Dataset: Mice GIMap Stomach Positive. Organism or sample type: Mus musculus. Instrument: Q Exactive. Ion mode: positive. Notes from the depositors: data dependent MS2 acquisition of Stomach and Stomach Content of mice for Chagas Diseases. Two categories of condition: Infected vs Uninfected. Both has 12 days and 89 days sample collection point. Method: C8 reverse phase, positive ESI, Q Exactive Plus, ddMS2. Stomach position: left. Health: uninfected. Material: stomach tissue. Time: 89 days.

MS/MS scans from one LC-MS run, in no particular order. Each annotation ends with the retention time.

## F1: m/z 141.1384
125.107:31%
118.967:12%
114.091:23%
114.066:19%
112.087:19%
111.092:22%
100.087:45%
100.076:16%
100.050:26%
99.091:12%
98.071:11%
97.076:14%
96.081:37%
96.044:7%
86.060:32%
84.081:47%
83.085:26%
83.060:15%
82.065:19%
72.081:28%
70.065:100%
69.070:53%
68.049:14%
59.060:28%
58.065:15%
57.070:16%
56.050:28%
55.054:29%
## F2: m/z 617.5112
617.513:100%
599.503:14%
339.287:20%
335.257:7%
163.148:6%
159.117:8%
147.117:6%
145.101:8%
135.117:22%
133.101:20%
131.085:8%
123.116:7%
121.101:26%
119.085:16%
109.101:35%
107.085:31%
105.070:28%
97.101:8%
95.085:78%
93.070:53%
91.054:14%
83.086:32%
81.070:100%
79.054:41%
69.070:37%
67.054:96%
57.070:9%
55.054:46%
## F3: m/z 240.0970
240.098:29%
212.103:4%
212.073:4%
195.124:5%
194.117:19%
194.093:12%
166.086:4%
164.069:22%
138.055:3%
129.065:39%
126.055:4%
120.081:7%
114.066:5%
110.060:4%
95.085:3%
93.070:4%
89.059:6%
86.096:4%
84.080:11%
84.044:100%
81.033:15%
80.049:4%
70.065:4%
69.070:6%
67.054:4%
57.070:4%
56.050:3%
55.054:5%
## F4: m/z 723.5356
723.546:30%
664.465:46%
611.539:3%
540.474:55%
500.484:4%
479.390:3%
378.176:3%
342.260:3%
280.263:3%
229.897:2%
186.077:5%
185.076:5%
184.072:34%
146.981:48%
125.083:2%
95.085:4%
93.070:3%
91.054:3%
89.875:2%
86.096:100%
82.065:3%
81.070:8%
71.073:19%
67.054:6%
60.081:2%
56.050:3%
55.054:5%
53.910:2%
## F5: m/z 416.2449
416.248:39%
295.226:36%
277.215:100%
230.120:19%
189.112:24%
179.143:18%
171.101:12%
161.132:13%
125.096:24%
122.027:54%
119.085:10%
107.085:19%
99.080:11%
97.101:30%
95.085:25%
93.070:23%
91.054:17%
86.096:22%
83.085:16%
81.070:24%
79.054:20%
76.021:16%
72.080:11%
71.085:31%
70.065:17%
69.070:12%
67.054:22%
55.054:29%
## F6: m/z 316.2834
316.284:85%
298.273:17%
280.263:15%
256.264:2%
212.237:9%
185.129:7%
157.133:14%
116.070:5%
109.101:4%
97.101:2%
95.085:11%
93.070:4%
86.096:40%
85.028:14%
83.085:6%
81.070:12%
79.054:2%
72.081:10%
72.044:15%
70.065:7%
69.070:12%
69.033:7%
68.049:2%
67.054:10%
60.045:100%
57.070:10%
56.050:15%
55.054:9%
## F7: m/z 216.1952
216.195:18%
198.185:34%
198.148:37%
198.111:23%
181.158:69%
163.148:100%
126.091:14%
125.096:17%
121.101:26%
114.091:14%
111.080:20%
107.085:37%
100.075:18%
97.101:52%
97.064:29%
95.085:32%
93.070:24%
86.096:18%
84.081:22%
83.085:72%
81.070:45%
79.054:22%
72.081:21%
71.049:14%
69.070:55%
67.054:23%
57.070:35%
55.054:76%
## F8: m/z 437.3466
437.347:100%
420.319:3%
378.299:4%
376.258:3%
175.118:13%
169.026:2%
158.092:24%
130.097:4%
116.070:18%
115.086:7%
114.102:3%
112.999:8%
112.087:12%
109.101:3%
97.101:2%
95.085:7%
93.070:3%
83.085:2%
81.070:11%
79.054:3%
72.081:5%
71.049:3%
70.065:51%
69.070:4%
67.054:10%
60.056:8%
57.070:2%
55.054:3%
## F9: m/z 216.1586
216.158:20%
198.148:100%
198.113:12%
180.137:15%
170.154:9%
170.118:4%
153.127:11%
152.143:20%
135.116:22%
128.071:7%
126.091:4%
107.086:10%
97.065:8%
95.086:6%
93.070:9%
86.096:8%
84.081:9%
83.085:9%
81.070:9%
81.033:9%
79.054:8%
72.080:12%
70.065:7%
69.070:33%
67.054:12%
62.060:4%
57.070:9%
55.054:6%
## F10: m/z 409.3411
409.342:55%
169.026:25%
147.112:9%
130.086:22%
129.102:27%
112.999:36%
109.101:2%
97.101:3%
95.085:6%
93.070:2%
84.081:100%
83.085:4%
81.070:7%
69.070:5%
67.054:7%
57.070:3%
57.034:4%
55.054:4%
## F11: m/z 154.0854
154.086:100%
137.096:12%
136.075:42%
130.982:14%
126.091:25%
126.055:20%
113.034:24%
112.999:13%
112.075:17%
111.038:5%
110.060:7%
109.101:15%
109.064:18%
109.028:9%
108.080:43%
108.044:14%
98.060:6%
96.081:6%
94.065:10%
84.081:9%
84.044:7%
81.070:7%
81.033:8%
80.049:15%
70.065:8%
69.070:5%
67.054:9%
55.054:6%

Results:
F1 (141.1384): Composition C8H17N2+; not identified further. Estimated probability 0.96. Elutes at 289 s.
Fragment ions: 55.054 C4H7+; 56.050 C3H6N+; 57.070 C4H9+; 58.065 C3H8N+; 59.060 C2H7N2+; 68.049 C4H6N+; 69.070 C5H9+; 70.065 C4H8N+; 72.081 C4H10N+; 82.065 C5H8N+; 83.060 C4H7N2+; 83.085 C6H11+; 84.081 C5H10N+; 96.081 C6H10N+; 97.076 C5H9N2+; 99.091 C5H11N2+; 111.092 C6H11N2+; 125.107 C7H13N2+
F2 (617.5112): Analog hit: DG 36:6 | [M+H]+ | delta +4.0313 | +H4. (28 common, 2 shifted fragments) Formula C39H68O5, [M+H]+. Probably four more hydrogens; the site is not known. The formula is firmer than the structure. Elutes at 219 s.
Fragment ions: 55.054 C4H7+; 57.070 C4H9+; 67.054 C5H7+; 69.070 C5H9+; 79.054 C6H7+; 81.070 C6H9+; 83.086 C6H11+; 91.054 C7H7+; 93.070 C7H9+; 95.085 C7H11+; 97.101 C7H13+; 105.070 C8H9+; 107.085 C8H11+; 109.101 C8H13+; 119.085 C9H11+; 121.101 C9H13+; 123.116 C9H15+; 131.085 C10H11+; 133.101 C10H13+; 135.117 C10H15+; 145.101 C11H13+; 147.117 C11H15+; 159.117 C12H15+; 163.148 C12H19+; 617.513 C39H69O5+ precursor
F3 (240.0970): Ion formula probably C10H14N3O4+. Estimated probability 0.54. Elutes at 363 s.
Fragment ions: 55.054 C4H7+; 69.070 C5H9+; 70.065 C4H8N+; 81.033 C5H5O+; 84.044 C4H6NO+; 84.080 C5H10N+; 89.059 C4H9O2+; 110.060 C6H8NO+; 114.066 C4H8N3O+; 120.081 C8H10N+; 129.065 C5H9N2O2+; 164.069 C9H10NO2+; 194.093 C9H12N3O2+; 212.103 C9H14N3O3+; 240.098 C10H14N3O4+ precursor
Structure candidates for C10H13N3O4 [M+H]+, most likely first: N-(2,6-dioxopiperidin-3-yl)-5-oxopyrrolidine-2-carboxamide, O=C1CCC(NC(=O)C2CCC(=O)N2)C(=O)N1 (26%); not listed (74%)
F4 (723.5356): C39H77N2NaO6P+; most likely C39H77N2O6P as [M+Na]+. No structure assigned. Likely class: Sphingolipids. Estimated probability 0.98. Elutes at 231 s.
Fragment ions: 55.054 C4H7+; 67.054 C5H7+; 81.070 C6H9+; 86.096 C5H12N+; 95.085 C7H11+; 146.981 C2H5NaO4P+; 664.465 C36H68NNaO6P+; 723.546 C39H77N2NaO6P+ precursor
F5 (416.2449): C21H38NO5S+; most likely C21H37NO5S as [M+H]+. No structure assigned. Estimated probability 0.74. Elutes at 158 s.
Fragment ions: 55.054 C4H7+; 67.054 C5H7+; 69.070 C5H9+; 70.065 C4H8N+; 71.085 C5H11+; 72.080 C4H10N+; 76.021 C2H6NS+; 79.054 C6H7+; 81.070 C6H9+; 83.085 C6H11+; 86.096 C5H12N+; 91.054 C7H7+; 93.070 C7H9+; 95.085 C7H11+; 97.101 C7H13+; 99.080 C6H11O+; 107.085 C8H11+; 119.085 C9H11+; 122.027 C3H8NO2S+; 125.096 C8H13O+; 161.132 C12H17+; 171.101 C9H15O3+; 179.143 C12H19O+; 189.112 C9H17O4+; 230.120 C11H20NO2S+; 277.215 C18H29O2+; 295.226 C18H31O3+; 416.248 C21H38NO5S+ precursor
F6 (316.2834): Composition C18H38NO3+; not identified further. Elutes at 165 s.
Fragment ions: 55.054 C4H7+; 56.050 C3H6N+; 57.070 C4H9+; 60.045 C2H6NO+; 67.054 C5H7+; 69.033 C4H5O+; 69.070 C5H9+; 70.065 C4H8N+; 72.044 C3H6NO+; 72.081 C4H10N+; 81.070 C6H9+; 83.085 C6H11+; 85.028 C4H5O2+; 86.096 C5H12N+; 93.070 C7H9+; 95.085 C7H11+; 109.101 C8H13+; 116.070 C5H10NO2+; 212.237 C14H30N+; 280.263 C18H34NO+; 298.273 C18H36NO2+; 316.284 C18H38NO3+ precursor
Structure candidates for C18H37NO3 [M+H]+, most likely first: 2-(hydroxymethyl)-5-tridecylpyrrolidine-3,4-diol, CCCCCCCCCCCCCC1NC(CO)C(O)C1O (39%); not listed (61%)
F7 (216.1952): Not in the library, but it fragments like 12-Hydroxy lauric acid (O=C(O)CCCCCCCCCCCO) offset by -0.9840 = +HN -O. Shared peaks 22, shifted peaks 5. Ion C12H26NO2+, neutral C12H25NO2. Reads as O replaced by NH (such as acid to amide). The formula is firmer than the structure. Elutes at 154 s.
Fragment ions: 55.054 C4H7+; 57.070 C4H9+; 67.054 C5H7+; 69.070 C5H9+; 71.049 C4H7O+; 72.081 C4H10N+; 79.054 C6H7+; 81.070 C6H9+; 83.085 C6H11+; 84.081 C5H10N+; 93.070 C7H9+; 95.085 C7H11+; 97.064 C6H9O+; 97.101 C7H13+; 100.075 C5H10NO+; 107.085 C8H11+; 111.080 C7H11O+; 114.091 C6H12NO+; 121.101 C9H13+; 163.148 C12H19+; 181.158 C12H21O+; 198.185 C12H24NO+; 216.195 C12H26NO2+ precursor
F8 (437.3466): C24H45N4O3+; most likely C24H44N4O3 as [M+H]+. No structure assigned. Likely class: Carboxylic acids and derivatives. Estimated probability 0.98. Elutes at 169 s.
Fragment ions: 55.054 C4H7+; 57.070 C4H9+; 67.054 C5H7+; 69.070 C5H9+; 70.065 C4H8N+; 71.049 C4H7O+; 72.081 C4H10N+; 79.054 C6H7+; 81.070 C6H9+; 83.085 C6H11+; 93.070 C7H9+; 95.085 C7H11+; 109.101 C8H13+; 112.087 C5H10N3+; 114.102 C5H12N3+; 115.086 C5H11N2O+; 116.070 C5H10NO2+; 130.097 C5H12N3O+; 158.092 C6H12N3O2+; 175.118 C6H15N4O2+; 378.299 C23H40NO3+; 437.347 C24H45N4O3+ precursor
F9 (216.1586): C11H22NO3+; most likely C11H21NO3 as [M+H]+. No structure assigned. Estimated probability 0.93. Elutes at 148 s.
Fragment ions: 55.054 C4H7+; 57.070 C4H9+; 67.054 C5H7+; 69.070 C5H9+; 70.065 C4H8N+; 72.080 C4H10N+; 79.054 C6H7+; 81.033 C5H5O+; 81.070 C6H9+; 83.085 C6H11+; 84.081 C5H10N+; 86.096 C5H12N+; 93.070 C7H9+; 95.086 C7H11+; 97.065 C6H9O+; 107.086 C8H11+; 128.071 C6H10NO2+; 135.116 C10H15+; 152.143 C10H18N+; 153.127 C10H17O+; 170.154 C10H20NO+; 180.137 C11H18NO+; 198.148 C11H20NO2+; 216.158 C11H22NO3+ precursor
F10 (409.3411): [M+H]+ of FA 18:2 amide of lysine, C24H44N2O3; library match, given at the level the spectrum supports. The chain is known only by its carbons and double bonds. Belongs to N-acyl amide. Elutes at 167 s.
Fragment ions: 55.054 C4H7+; 67.054 C5H7+; 69.070 C5H9+; 81.070 C6H9+; 83.085 C6H11+; 84.081 C5H10N+; 93.070 C7H9+; 95.085 C7H11+; 97.101 C7H13+; 109.101 C8H13+; 129.102 C6H13N2O+; 130.086 C6H12NO2+; 147.112 C6H15N2O2+; 409.342 C24H45N2O3+ precursor
F11 (154.0854): Composition C8H12NO2+; not identified further. Elutes at 147 s.
Fragment ions: 55.054 C4H7+; 67.054 C5H7+; 69.070 C5H9+; 70.065 C4H8N+; 80.049 C5H6N+; 81.033 C5H5O+; 81.070 C6H9+; 84.044 C4H6NO+; 84.081 C5H10N+; 94.065 C6H8N+; 96.081 C6H10N+; 98.060 C5H8NO+; 108.044 C6H6NO+; 108.080 C7H10N+; 109.028 C6H5O2+; 109.064 C7H9O+; 110.060 C6H8NO+; 112.075 C6H10NO+; 126.055 C6H8NO2+; 126.091 C7H12NO+; 136.075 C8H10NO+; 154.086 C8H12NO2+ precursor
